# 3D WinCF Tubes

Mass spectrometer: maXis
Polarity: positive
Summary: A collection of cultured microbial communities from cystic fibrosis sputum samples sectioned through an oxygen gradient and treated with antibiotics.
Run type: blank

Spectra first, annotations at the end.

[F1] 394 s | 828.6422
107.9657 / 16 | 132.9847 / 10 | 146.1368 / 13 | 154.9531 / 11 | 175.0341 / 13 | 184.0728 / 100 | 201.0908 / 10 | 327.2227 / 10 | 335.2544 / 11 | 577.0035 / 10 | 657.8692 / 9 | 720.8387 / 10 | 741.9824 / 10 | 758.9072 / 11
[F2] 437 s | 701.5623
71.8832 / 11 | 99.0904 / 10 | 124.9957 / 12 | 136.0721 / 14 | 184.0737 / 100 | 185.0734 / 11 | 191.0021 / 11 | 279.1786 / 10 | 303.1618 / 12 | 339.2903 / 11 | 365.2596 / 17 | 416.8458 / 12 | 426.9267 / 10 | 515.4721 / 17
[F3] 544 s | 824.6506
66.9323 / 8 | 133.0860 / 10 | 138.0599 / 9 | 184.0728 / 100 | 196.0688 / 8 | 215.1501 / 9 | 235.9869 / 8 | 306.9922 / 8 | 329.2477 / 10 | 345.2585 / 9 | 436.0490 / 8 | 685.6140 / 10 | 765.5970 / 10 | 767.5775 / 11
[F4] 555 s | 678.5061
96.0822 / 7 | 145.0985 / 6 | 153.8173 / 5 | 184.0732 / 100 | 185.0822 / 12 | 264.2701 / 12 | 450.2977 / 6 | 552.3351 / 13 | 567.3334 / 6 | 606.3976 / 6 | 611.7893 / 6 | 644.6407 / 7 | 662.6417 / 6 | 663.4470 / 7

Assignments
F1 (828.6422): Level 4: C47H91NO8P+.
Annotated peaks: 335.2544: C21H35O3+; 201.0908: C13H13O2+
F2 (701.5623): Level 3: SM 34:2;O2 | C39H77N2O6P | [M+H]+. Only the total of carbons and double bonds is known.
Annotated peaks: 99.0904: C5H11N2+
F3 (824.6506): Lipid: PC O-40:4 (C48H90NO7P, [M+H]+). Sum composition; the individual chains are not resolved.
Annotated peaks: 685.6140: C45H81O4+ loss of C3H10NO3P; 345.2585: C26H33+; 329.2477: C22H33O2+
F4 (678.5061): [M+H]+ of PC 28:0, C36H72NO8P (rule-based lipid annotation). Only the total of carbons and double bonds is known.
Annotated peaks: 450.2977: C22H45NO6P+
